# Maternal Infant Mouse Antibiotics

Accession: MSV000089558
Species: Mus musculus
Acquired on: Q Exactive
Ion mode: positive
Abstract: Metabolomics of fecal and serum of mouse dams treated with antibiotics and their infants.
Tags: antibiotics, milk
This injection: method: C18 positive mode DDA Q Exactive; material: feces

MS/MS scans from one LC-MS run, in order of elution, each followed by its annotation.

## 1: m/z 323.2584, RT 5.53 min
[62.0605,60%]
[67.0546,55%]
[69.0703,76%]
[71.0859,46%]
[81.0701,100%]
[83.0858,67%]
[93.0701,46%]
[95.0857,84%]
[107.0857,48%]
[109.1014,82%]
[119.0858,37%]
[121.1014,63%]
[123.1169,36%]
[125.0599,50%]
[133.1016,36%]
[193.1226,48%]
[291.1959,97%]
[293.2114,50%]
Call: Composition C20H35O3+; not identified further.
Assigned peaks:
293.2114: C18H29O3+ (C2H6 lost)
193.1226: C12H17O2+ (C8H18O lost)
133.1016: C10H13+ (C10H22O3 lost)
125.0599: C7H9O2+ (C13H26O lost)
123.1169: C9H15+
119.0858: C9H11+
109.1014: C8H13+
107.0857: C8H11+
95.0857: C7H11+
93.0701: C7H9+
83.0858: C6H11+
81.0701: C6H9+
71.0859: C5H11+
69.0703: C5H9+
67.0546: C5H7+

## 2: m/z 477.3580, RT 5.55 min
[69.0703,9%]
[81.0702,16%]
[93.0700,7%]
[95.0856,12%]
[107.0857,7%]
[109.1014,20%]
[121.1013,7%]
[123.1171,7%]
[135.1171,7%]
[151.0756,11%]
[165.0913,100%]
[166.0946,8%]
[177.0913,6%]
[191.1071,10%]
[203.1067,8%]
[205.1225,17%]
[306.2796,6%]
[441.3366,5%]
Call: Composition C29H49O5+; not identified further. Class: Prenol lipids.
Assigned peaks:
441.3366: C29H45O3+ (2 H2O lost)
205.1225: C13H17O2+
203.1067: C13H15O2+
191.1071: C12H15O2+
177.0913: C11H13O2+
165.0913: C10H13O2+
151.0756: C9H11O2+
135.1171: C10H15+
123.1171: C9H15+
109.1014: C8H13+
107.0857: C8H11+
95.0856: C7H11+
93.0700: C7H9+
81.0702: C6H9+
69.0703: C5H9+

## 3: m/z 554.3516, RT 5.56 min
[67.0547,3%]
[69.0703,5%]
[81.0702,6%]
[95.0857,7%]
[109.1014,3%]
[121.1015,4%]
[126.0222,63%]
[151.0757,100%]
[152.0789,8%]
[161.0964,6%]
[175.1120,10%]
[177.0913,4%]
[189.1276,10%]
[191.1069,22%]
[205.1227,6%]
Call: Composition C30H52NO6S+; not identified further. Class: Prenol lipids.
Assigned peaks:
205.1227: C13H17O2+
191.1069: C12H15O2+
189.1276: C13H17O+
175.1120: C12H15O+
161.0964: C11H13O+
151.0757: C9H11O2+
126.0222: C2H8NO3S+
95.0857: C7H11+
81.0702: C6H9+
69.0703: C5H9+
